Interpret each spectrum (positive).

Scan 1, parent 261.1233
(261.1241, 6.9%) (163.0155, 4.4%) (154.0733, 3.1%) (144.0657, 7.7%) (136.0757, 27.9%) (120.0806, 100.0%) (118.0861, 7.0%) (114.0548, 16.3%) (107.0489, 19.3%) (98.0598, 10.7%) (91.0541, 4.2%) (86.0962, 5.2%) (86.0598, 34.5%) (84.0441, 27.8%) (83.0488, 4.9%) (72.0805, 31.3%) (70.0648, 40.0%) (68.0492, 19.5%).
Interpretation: Fragments: 120.0806 C8H10N+, 70.0648 C4H8N+. The ion is C14H17N2O3+. Elutes at 2.2 min.

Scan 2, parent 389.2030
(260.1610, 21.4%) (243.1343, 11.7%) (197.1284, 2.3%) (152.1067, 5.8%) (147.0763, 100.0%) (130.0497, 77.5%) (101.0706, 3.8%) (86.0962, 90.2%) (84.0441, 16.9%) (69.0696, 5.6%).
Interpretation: Likely formula C16H28N4O7 ([M+H]+, ion C16H29N4O7+). Likely class: Carboxylic acids and derivatives. Elutes at 1.8 min.
Candidates for C16H28N4O7 [M+H]+, with the chance of each: CC(C)CC(NC(=O)CCC(N)C(=O)O)C(=O)NC(CCC(N)=O)C(=O)O (in silico), p=15%; something else, p=85%

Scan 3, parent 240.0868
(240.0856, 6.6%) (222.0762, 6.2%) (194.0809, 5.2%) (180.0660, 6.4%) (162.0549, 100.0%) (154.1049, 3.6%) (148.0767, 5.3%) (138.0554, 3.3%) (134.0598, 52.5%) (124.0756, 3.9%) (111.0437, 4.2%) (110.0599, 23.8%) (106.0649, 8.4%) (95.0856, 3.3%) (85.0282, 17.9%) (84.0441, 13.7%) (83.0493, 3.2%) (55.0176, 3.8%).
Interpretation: The ion is C11H14NO5+. Elutes at 1.5 min.

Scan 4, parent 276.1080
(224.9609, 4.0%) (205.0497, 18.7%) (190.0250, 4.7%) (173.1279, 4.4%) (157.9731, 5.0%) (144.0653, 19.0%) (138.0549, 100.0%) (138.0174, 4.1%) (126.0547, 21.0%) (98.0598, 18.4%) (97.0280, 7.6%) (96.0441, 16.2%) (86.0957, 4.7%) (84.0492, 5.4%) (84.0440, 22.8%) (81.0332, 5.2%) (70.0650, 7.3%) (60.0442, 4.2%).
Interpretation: The ion is C11H18NO7+. Elutes at 1.8 min.

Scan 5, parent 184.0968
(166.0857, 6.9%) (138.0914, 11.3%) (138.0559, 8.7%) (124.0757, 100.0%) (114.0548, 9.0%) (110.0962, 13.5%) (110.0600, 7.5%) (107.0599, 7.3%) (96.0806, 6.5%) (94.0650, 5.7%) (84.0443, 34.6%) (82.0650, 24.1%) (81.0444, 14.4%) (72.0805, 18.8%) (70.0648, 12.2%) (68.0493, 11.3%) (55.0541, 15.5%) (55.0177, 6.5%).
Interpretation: Fragments: 124.0757 C7H10NO+, 84.0443 C4H6NO+, 82.0650 C5H8N+, 72.0805 C4H10N+. The ion is C9H14NO3+. Elutes at 1.9 min.

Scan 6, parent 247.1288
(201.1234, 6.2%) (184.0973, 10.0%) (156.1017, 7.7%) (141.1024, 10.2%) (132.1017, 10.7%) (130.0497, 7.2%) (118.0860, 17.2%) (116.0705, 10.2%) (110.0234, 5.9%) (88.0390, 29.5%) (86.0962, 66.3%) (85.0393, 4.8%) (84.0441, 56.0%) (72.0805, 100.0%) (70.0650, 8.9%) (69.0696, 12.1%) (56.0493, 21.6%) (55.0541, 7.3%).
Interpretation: The ion is C10H19N2O5+. Elutes at 2.0 min.

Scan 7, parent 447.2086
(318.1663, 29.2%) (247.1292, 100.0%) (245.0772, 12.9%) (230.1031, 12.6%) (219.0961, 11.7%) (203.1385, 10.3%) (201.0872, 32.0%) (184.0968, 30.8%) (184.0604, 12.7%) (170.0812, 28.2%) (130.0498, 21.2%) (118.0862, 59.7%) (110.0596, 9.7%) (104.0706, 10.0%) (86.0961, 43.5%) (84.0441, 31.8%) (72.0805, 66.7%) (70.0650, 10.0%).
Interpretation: Likely formula C18H30N4O9 ([M+H]+, ion C18H31N4O9+). Elutes at 2.3 min.

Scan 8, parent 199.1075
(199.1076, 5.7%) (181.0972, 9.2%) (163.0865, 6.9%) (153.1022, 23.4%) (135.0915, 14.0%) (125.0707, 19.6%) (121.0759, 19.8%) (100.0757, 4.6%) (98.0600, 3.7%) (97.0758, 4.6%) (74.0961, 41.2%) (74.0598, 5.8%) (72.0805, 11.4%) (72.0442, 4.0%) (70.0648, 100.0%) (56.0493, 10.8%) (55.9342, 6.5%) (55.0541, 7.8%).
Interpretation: The ion is C9H15N2O3+. Elutes at 1.6 min.

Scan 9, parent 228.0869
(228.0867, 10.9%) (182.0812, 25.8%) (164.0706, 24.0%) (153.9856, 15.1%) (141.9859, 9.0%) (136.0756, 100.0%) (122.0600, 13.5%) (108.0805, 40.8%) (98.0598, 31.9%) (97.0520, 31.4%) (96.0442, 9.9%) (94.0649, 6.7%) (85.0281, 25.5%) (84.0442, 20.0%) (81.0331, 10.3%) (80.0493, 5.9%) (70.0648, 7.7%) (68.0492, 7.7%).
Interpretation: The ion is C10H14NO5+. Likely class: Carboxylic acids and derivatives. Elutes at 1.6 min.

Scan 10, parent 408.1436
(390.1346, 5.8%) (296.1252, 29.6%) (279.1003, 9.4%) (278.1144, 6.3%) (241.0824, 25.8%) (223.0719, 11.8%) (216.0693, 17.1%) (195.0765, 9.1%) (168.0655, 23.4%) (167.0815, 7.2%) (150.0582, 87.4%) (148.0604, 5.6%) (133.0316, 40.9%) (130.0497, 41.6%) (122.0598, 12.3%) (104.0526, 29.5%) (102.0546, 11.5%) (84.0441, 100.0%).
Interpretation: Fragment formulas: 168.0655 C8H10NO3+, 150.0582 C5H12NO2S+, 133.0316 C5H9O2S+, 130.0497 C5H8NO3+, 104.0526 C4H10NS+, 84.0441 C4H6NO+. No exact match. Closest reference: gamma-Glutamylmethionine, CSCCC(NC(=O)CCC(N)C(=O)O)C(=O)O ([M+H]+ 279.1009), shifted by +129.0426 (+C5H7NO3). Formula C15H25N3O8S, [M+H]+. Treat the relationship as a lead only. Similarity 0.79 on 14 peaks. Elutes at 1.9 min.

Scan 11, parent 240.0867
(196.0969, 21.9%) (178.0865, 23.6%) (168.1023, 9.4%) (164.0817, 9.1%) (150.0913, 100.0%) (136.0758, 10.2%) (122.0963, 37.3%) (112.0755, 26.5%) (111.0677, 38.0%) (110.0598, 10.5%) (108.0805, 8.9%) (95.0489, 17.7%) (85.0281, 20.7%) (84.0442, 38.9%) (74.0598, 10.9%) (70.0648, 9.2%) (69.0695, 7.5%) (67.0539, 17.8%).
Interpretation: Peaks explained: 150.0913 C9H12NO+, 122.0963 C8H12N+, 112.0755 C6H10NO+, 84.0442 C4H6NO+. The ion is C11H14NO5+. Elutes at 1.9 min.

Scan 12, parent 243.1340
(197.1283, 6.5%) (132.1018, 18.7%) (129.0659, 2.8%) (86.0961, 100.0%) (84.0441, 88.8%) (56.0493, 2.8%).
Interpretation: Assigned ions: 197.1283 C10H17N2O2+, 132.1018 C6H14NO2+, 86.0961 C5H12N+, 84.0441 C4H6NO+. The ion is C11H19N2O4+. Elutes at 2.2 min.

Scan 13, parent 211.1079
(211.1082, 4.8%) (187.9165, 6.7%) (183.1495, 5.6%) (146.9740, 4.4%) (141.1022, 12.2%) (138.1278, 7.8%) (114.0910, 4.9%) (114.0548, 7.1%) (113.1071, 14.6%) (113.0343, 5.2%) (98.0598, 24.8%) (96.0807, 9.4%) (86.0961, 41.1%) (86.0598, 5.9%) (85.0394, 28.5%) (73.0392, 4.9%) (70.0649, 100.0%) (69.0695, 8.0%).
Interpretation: Likely formula C10H14N2O3 ([M+H]+, ion C10H15N2O3+). Elutes at 2.4 min.
Candidates for C10H14N2O3 [M+H]+, with the chance of each: CC(=O)N1C(=O)C2CCCN2C(=O)C1C, p=6%; Cyclic-Pro-hyp, O=C1C2CC(O)CN2C(=O)C2CCCN12, p=4%; something else, p=90%

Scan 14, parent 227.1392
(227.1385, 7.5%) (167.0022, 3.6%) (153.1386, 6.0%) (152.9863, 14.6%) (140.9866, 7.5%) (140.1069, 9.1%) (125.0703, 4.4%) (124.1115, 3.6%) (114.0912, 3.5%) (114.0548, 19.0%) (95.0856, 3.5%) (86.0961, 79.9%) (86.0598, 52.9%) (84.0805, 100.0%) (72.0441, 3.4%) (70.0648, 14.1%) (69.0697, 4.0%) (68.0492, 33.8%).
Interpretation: Main product ions: 86.0961 C5H12N+, 86.0598 C4H8NO+, 84.0805 C5H10N+. Likely formula C11H18N2O3 ([M+H]+, ion C11H19N2O3+). Elutes at 2.3 min.
Candidates for C11H18N2O3 [M+H]+, with the chance of each: CC(C)CC1NC(=O)C2C(O)CCN2C1=O, p=34%; cyclo(L-Leu-L-4-Hyp), CC(C)CC1NC(=O)C2CC(O)CN2C1=O, p=10%; CC(C)CC1N=C(O)C2CCC(O)N2C1=O, p=4%; CCC(C)C1NC(=O)C2C(O)CCN2C1=O, p=4%; something else, p=48%

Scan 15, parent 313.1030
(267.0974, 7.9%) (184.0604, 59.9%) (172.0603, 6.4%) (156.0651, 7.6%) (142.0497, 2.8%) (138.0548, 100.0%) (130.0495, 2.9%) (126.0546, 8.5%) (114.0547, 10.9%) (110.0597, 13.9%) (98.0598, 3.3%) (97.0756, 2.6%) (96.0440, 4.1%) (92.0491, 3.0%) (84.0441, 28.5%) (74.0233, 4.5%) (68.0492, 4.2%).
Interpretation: Main product ions: 184.0604 C8H10NO4+, 138.0548 C7H8NO2+, 110.0597 C6H8NO+, 84.0441 C4H6NO+. The ion is C13H17N2O7+. Elutes at 1.6 min.

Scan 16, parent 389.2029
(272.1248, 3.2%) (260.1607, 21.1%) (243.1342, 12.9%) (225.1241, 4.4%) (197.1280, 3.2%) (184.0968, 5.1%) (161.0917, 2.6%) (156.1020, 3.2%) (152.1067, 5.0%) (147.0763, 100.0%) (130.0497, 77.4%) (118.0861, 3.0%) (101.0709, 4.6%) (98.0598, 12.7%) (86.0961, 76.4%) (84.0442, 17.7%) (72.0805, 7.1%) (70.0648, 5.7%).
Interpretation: Likely formula C16H28N4O7 ([M+H]+, ion C16H29N4O7+). Elutes at 2.0 min.
Candidates for C16H28N4O7 [M+H]+, with the chance of each: CC(C)CC(NC(=O)CCC(N)C(=O)O)C(=O)NC(CCC(N)=O)C(=O)O (in silico), p=15%; something else, p=85%

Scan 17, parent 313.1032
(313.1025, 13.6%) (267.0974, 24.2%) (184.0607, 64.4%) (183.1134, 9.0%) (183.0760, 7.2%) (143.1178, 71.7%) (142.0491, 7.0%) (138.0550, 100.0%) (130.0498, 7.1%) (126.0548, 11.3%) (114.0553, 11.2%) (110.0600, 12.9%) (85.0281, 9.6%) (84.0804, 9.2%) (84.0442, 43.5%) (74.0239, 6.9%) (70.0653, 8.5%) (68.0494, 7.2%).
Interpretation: Main product ions: 267.0974 C12H15N2O5+, 184.0607 C8H10NO4+, 138.0550 C7H8NO2+, 126.0548 C6H8NO2+, 110.0600 C6H8NO+, 84.0442 C4H6NO+. The ion is C13H17N2O7+. Elutes at 1.5 min.

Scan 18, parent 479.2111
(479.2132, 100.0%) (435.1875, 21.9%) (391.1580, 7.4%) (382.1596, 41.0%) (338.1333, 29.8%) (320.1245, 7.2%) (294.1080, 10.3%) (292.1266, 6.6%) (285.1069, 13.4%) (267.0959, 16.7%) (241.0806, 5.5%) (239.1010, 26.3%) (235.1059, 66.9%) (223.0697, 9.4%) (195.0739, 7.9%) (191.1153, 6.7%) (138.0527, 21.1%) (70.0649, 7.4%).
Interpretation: Unassigned. Elutes at 2.5 min.

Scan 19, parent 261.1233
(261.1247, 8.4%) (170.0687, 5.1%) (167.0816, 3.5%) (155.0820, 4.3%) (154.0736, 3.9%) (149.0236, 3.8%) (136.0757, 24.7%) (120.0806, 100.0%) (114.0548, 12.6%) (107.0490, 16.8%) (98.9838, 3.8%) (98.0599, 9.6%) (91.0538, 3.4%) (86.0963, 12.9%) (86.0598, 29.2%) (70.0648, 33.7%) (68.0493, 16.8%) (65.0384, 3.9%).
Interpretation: Main product ions: 120.0806 C8H10N+, 86.0598 C4H8NO+, 70.0648 C4H8N+. The ion is C14H17N2O3+. Likely class: Carboxylic acids and derivatives. Elutes at 2.3 min.

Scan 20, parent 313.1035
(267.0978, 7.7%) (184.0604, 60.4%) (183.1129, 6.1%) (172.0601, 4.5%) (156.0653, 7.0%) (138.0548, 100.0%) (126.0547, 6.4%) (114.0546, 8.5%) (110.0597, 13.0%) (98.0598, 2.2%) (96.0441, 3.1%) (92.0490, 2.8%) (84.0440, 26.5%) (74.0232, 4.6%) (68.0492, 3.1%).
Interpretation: The ion is C13H17N2O7+. Elutes at 1.8 min.

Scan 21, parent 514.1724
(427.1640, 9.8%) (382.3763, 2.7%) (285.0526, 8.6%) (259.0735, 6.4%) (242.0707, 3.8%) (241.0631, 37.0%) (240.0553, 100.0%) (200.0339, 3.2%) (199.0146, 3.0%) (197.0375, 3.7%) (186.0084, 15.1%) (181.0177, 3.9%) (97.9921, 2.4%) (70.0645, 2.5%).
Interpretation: No confident match or formula. Elutes at 1.7 min.

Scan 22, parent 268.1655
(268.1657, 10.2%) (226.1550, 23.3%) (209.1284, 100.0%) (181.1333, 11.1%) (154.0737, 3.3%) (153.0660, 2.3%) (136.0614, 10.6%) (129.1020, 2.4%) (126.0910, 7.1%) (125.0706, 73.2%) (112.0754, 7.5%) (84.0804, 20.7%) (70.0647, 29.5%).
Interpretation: Fragment formulas: 209.1284 C11H17N2O2+, 125.0706 C6H9N2O+. Likely formula C13H21N3O3 ([M+H]+, ion C13H22N3O3+). Elutes at 2.3 min.
Candidates for C13H21N3O3 [M+H]+, with the chance of each: CC(=O)NCCCCC1NC(=O)C2CCCN2C1=O (in silico), p=21%; something else, p=79%

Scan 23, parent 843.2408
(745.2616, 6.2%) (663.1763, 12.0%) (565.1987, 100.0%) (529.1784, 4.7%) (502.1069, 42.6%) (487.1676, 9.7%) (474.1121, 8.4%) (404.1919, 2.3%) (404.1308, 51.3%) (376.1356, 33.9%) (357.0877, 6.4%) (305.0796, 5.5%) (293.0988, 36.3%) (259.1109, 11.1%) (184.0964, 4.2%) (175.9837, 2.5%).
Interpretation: Unknown. Elutes at 1.7 min.

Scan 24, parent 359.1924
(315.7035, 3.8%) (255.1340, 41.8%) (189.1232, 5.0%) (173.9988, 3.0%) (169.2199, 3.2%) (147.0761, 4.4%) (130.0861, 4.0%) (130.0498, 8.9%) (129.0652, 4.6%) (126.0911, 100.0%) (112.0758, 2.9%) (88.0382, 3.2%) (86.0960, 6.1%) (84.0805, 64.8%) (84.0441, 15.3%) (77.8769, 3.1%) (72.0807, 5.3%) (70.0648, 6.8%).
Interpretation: Fragment formulas: 255.1340 C12H19N2O4+, 130.0498 C5H8NO3+, 126.0911 C7H12NO+, 84.0805 C5H10N+, 84.0441 C4H6NO+, 70.0648 C4H8N+. Likely formula C15H26N4O6 ([M+H]+, ion C15H27N4O6+). Elutes at 1.7 min.

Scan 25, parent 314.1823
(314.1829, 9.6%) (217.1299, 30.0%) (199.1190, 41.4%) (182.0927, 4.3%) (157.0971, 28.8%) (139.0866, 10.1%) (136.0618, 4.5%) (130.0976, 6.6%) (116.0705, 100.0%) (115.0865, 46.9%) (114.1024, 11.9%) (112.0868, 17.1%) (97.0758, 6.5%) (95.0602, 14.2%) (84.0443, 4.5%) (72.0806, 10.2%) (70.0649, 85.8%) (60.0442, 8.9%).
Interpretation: Likely formula C13H23N5O4 ([M+H]+, ion C13H24N5O4+). Elutes at 1.5 min.
Candidates for C13H23N5O4 [M+H]+, with the chance of each: CC(=O)NC(CCCNC(=N)N)C(=O)N1CCCC1C(=O)O (in silico), p=21%; something else, p=79%

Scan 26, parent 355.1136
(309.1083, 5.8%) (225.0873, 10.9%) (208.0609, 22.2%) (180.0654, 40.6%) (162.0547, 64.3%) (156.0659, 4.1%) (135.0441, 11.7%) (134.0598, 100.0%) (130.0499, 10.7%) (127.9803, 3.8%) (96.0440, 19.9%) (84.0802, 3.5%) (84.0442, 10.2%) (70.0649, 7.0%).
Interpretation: Tentative composition C15H19N2O8+. Elutes at 1.5 min.

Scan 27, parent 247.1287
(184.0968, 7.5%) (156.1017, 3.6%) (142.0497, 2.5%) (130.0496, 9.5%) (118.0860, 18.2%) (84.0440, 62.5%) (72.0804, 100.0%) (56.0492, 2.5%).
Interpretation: The ion is C10H19N2O5+. Likely class: Carboxylic acids and derivatives. Elutes at 1.8 min.

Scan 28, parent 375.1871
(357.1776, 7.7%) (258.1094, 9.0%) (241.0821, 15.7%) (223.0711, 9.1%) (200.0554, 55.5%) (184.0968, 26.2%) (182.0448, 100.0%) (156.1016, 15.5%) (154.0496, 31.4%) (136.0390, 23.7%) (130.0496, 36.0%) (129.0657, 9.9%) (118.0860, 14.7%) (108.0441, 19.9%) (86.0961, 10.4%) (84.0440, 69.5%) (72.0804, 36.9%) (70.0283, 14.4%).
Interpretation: Fragment formulas: 200.0554 C8H10NO5+, 182.0448 C8H8NO4+, 84.0440 C4H6NO+. Likely formula C15H26N4O7 ([M+H]+, ion C15H27N4O7+). Likely class: Carboxylic acids and derivatives. Elutes at 1.9 min.
Candidates for C15H26N4O7 [M+H]+, with the chance of each: CC(C)C(NC(=O)CCC(N)C(=O)NC(CCC(N)=O)C(=O)O)C(=O)O (in silico), p=15%; something else, p=85%

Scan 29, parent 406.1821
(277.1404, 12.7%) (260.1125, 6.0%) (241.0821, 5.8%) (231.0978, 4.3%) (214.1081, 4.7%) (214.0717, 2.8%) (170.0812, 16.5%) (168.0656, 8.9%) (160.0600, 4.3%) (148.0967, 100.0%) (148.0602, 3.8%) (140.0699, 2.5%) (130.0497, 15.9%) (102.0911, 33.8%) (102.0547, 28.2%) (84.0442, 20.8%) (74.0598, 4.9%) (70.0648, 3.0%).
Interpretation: Likely formula C16H27N3O9 ([M+H]+, ion C16H28N3O9+). Elutes at 1.9 min.

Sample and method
Organism or sample type: Amycolatopsis japonicum
Mass spectrometer: Orbitrap ID-X
Study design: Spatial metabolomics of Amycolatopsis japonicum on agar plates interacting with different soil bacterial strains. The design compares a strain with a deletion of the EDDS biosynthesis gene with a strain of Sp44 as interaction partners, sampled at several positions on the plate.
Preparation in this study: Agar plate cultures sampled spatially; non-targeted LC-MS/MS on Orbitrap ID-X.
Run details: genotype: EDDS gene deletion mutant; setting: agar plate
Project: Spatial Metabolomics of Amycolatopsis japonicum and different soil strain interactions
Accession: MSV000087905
